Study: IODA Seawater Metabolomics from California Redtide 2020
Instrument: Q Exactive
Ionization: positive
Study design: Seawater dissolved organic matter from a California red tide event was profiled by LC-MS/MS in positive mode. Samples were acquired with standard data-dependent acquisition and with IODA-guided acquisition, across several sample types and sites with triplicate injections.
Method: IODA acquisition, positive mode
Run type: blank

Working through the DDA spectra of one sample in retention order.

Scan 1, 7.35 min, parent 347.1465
80.948 ... 7%,
95.086 ... 3% <C7H11+>,
97.065 ... 6% <C6H9O+>,
109.102 ... 4% <C8H13+>,
123.081 ... 5%,
217.011 ... 5% <C9H6NaO5+>,
217.047 ... 6% <C10H10NaO4+>,
232.070 ... 5% <C11H13NaO4+•>,
273.074 ... 9% <C13H14NaO5+ (C4H10O lost)>,
347.146 ... 100% <C17H24NaO6+ precursor>
-> C17H24NaO6+; most likely C17H24O6 as [M+Na]+. No structure assigned.

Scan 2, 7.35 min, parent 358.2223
97.065 ... 74% <C6H9O+>,
99.045 ... 53% <C5H7O2+>,
109.065 ... 38% <C7H9O+>,
109.102 ... 47% <C8H13+>,
111.081 ... 40% <C7H11O+>,
123.081 ... 100%,
139.075 ... 75% <C8H11O2+>,
169.086 ... 44% <C9H13O3+>,
179.106 ... 42% <C11H15O2+>,
323.186 ... 60% <C18H27O5+ (H2O + NH3 lost)>
-> C18H32NO6+; most likely C18H28O6 as [M+NH4]+. No structure assigned.

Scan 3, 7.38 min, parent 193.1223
109.101 ... 54% <C8H13+ (C4H4O2 lost)>,
119.086 ... 47% <C9H11+ (C3H6O2 lost)>,
133.101 ... 66% <C10H13+ (C2H4O2 lost)>,
135.081 ... 46% <C9H11O+ (C3H6O lost)>,
137.096 ... 54%,
147.117 ... 56% <C11H15+ (CH2O2 lost)>,
151.112 ... 100% <C10H15O+ (C2H2O lost)>,
175.112 ... 51% <C12H15O+ (H2O lost)>,
175.148 ... 52%,
193.122 ... 75% <C12H17O2+ precursor>
-> Composition C12H17O2+; not identified further.

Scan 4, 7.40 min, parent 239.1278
95.086 ... 6% <C7H11+>,
105.034 ... 100% <C7H5O+>,
121.101 ... 14%,
123.081 ... 50%,
163.075 ... 85% <C10H11O2+ (C3H8O2 lost)>,
163.112 ... 11% <C11H15O+ (C2H4O3 lost)>,
179.107 ... 7% <C11H15O2+ (C2H4O2 lost)>,
221.117 ... 9% <C13H17O3+ (H2O lost)>,
221.153 ... 6%,
239.127 ... 7% <C13H19O4+ precursor>
-> Composition C13H19O4+; not identified further.

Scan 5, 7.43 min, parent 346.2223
95.086 ... 40% <C7H11+>,
97.065 ... 65% <C6H9O+>,
99.045 ... 43% <C5H7O2+>,
109.101 ... 40% <C8H13+>,
111.081 ... 34% <C7H11O+>,
121.102 ... 57%,
123.081 ... 100%,
149.096 ... 35% <C10H13O+>,
167.107 ... 61% <C10H15O2+>,
191.107 ... 44%
-> C17H32NO6+; most likely C17H28O6 as [M+NH4]+. No structure assigned.

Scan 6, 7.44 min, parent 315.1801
149.096 ... 21% <C10H13O+>,
151.112 ... 27% <C10H15O+>,
191.143 ... 43% <C13H19O+>,
205.159 ... 34% <C14H21O+>,
223.097 ... 27%,
223.169 ... 24% <C14H23O2+ (C2H4O4 lost)>,
233.154 ... 20% <C15H21O2+ (CH6O4 lost)>,
251.164 ... 39% <C15H23O3+ (CH2O2 + H2O lost)>,
279.159 ... 100% <C16H23O4+ (2 H2O lost)>,
297.170 ... 32% <C16H25O5+ (H2O lost)>
-> C16H27O6+; most likely C16H26O6 as [M+H]+. No structure assigned.

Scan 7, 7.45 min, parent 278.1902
84.081 ... 7% <C5H10N+>,
91.055 ... 30% <C7H7+ benzyl/tropylium>,
105.070 ... 24% <C8H9+>,
117.070 ... 23% <C9H9+>,
155.085 ... 7% <C12H11+>,
191.085 ... 14% <C15H11+ (C5H13N lost)>,
218.109 ... 7% <C17H14+•>,
219.174 ... 9%,
233.132 ... 41% <C18H17+ (C2H7N lost)>,
278.190 ... 100% <C20H24N+ precursor>
-> Amitriptyline, C20H23N, [M+H]+, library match (level 2). SMILES CN(C)CCC=C1c2ccccc2CCc2ccccc21. (Dibenzocycloheptenes)

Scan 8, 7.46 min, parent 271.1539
97.065 ... 83% <C6H9O+>,
107.086 ... 71% <C8H11+>,
109.101 ... 91% <C8H13+>,
111.081 ... 84% <C7H11O+>,
113.060 ... 62% <C6H9O2+>,
123.081 ... 100%,
137.096 ... 86%,
149.132 ... 63% <C11H17+>,
175.112 ... 69% <C12H15O+ (C2H8O4 lost)>,
211.133 ... 91% <C12H19O3+ (C2H4O2 lost)>
-> Composition C14H23O5+; not identified further.

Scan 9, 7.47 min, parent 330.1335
97.065 ... 4% <C6H9O+>,
99.045 ... 6% <C5H7O2+>,
109.102 ... 3%,
123.081 ... 9%,
137.096 ... 4%,
165.091 ... 21% <C10H13O2+>,
169.086 ... 4% <C9H13O3+>,
284.092 ... 72% <C16H14NO4+ (C2H6O lost)>,
295.154 ... 4%,
302.102 ... 100% <C16H16NO5+ (C2H4 lost)>
-> C18H20NO5+; most likely C18H19NO5 as [M+H]+. No structure assigned.

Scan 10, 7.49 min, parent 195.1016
93.070 ... 38% <C7H9+>,
107.086 ... 52% <C8H11+ (C3H4O3 lost)>,
111.081 ... 70% <C7H11O+ (C4H4O2 lost)>,
121.101 ... 45%,
135.081 ... 42% <C9H11O+ (C2H4O2 lost)>,
135.117 ... 35%,
137.096 ... 68%,
153.091 ... 100% <C9H13O2+ (C2H2O lost)>,
177.091 ... 33% <C11H13O2+ (H2O lost)>,
195.101 ... 71% <C11H15O3+ precursor>
-> Composition C11H15O3+; not identified further.

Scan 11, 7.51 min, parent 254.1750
123.081 ... 5%,
124.084 ... 7%,
125.024 ... 14% <C6H5O3+>,
153.091 ... 13% <C9H13O2+>,
167.143 ... 22% <C11H19O+ (C3H5NO2 lost)>,
181.086 ... 100% <C10H13O3+ (C4H11N lost)>,
198.112 ... 96% <C10H16NO3+ (C4H8 lost)>,
209.154 ... 12% <C13H21O2+ (CH3NO lost)>,
237.148 ... 29% <C14H21O3+ (NH3 lost)>,
254.174 ... 35% <C14H24NO3+ precursor>
-> Composition C14H24NO3+; not identified further.

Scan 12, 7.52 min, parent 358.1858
97.065 ... 55% <C6H9O+>,
109.065 ... 52% <C7H9O+>,
111.044 ... 43% <C6H7O2+>,
123.081 ... 55%,
175.112 ... 43% <C12H15O+>,
219.138 ... 54% <C14H19O2+>,
221.117 ... 53% <C13H17O3+>,
263.128 ... 100% <C15H19O4+ (C2H9NO3 lost)>,
305.139 ... 87% <C17H21O5+ (2 H2O + NH3 lost)>,
323.149 ... 51% <C17H23O6+ (H2O + NH3 lost)>
-> C17H28NO7+; most likely C17H24O7 as [M+NH4]+. No structure assigned.

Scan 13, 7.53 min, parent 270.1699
101.060 ... 9% <C5H9O2+>,
111.081 ... 32% <C7H11O+>,
123.081 ... 11%,
135.081 ... 9% <C9H11O+>,
153.091 ... 34% <C9H13O2+>,
175.112 ... 12% <C12H15O+ (C2H9NO3 lost)>,
193.122 ... 28% <C12H17O2+ (C2H7NO2 lost)>,
195.102 ... 100% <C11H15O3+ (C3H9NO lost)>,
235.133 ... 12% <C14H19O3+ (H2O + NH3 lost)>,
253.143 ... 13% <C14H21O4+ (NH3 lost)>
-> Composition C14H24NO4+; not identified further.

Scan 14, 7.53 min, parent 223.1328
107.086 ... 55% <C8H11+>,
109.102 ... 100% <C8H13+>,
119.086 ... 41% <C9H11+>,
121.101 ... 68%,
123.081 ... 65%,
123.117 ... 43% <C9H15+>,
127.112 ... 86% <C8H15O+ (C5H4O2 lost)>,
147.117 ... 68% <C11H15+ (C2H4O3 lost)>,
165.128 ... 41% <C11H17O+ (C2H2O2 lost)>,
223.133 ... 71% <C13H19O3+ precursor>
-> Composition C13H19O3+; not identified further.

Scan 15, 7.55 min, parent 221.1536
90.977 ... 42%,
95.050 ... 6% <C6H7O+>,
105.070 ... 7% <C8H9+>,
121.101 ... 19%,
123.081 ... 30%,
145.101 ... 55% <C11H13+ (C3H8O2 lost)>,
161.132 ... 7% <C12H17+ (C2H4O2 lost)>,
163.112 ... 100% <C11H15O+ (C3H6O lost)>,
179.107 ... 5% <C11H15O2+ (C3H6 lost)>,
221.154 ... 8% <C14H21O2+ precursor>
-> Composition C14H21O2+; not identified further.

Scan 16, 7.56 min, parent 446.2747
97.065 ... 43% <C6H9O+>,
99.045 ... 33% <C5H7O2+>,
111.081 ... 44% <C7H11O+>,
113.060 ... 33% <C6H9O2+>,
123.081 ... 90%,
135.081 ... 32% <C9H11O+>,
153.091 ... 38% <C9H13O2+>,
155.070 ... 51% <C8H11O3+>,
195.102 ... 32% <C11H15O3+>,
213.112 ... 100% <C11H17O4+>
-> C22H40NO8+; most likely C22H36O8 as [M+NH4]+. No structure assigned.

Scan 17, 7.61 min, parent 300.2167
113.060 ... 27% <C6H9O2+>,
121.101 ... 16%,
123.081 ... 100%,
137.096 ... 14%,
167.106 ... 19% <C10H15O2+>,
177.127 ... 17%,
223.133 ... 45% <C13H19O3+ (C3H11NO lost)>,
225.112 ... 16%,
265.144 ... 31%,
283.153 ... 24%
-> C16H30NO4+; most likely C16H26O4 as [M+NH4]+. No structure assigned.

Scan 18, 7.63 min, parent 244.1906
81.070 ... 9% <C6H9+>,
95.086 ... 10% <C7H11+>,
107.086 ... 9% <C8H11+>,
121.101 ... 10%,
163.148 ... 16% <C12H19+ (CH7NO3 lost)>,
180.175 ... 30% <C12H22N+ (CH2O2 + H2O lost)>,
191.143 ... 8% <C13H19O+ (2 H2O + NH3 lost)>,
208.169 ... 11% <C13H22NO+ (2 H2O lost)>,
209.154 ... 21% <C13H21O2+ (H2O + NH3 lost)>,
226.180 ... 100% <C13H24NO2+ (H2O lost)>
-> Composition C13H26NO3+; not identified further.

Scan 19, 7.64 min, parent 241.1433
107.086 ... 33% <C8H11+>,
109.065 ... 39% <C7H9O+>,
109.102 ... 32% <C8H13+>,
121.101 ... 70%,
123.081 ... 100%,
123.117 ... 31% <C9H15+>,
149.096 ... 28% <C10H13O+ (C3H8O3 lost)>,
183.102 ... 54% <C10H15O3+ (C3H6O lost)>,
185.081 ... 46% <C9H13O4+ (C4H8 lost)>,
223.133 ... 25% <C13H19O3+ (H2O lost)>
-> Composition C13H21O4+; not identified further.

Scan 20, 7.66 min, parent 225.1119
95.086 ... 42% <C7H11+>,
107.086 ... 35% <C8H11+>,
109.102 ... 37% <C8H13+>,
119.086 ... 46% <C9H11+>,
121.101 ... 42%,
123.081 ... 31%,
149.133 ... 100%,
161.133 ... 38%,
207.138 ... 39%,
225.112 ... 75% <C12H17O4+ precursor>
-> Composition C12H17O4+; not identified further.
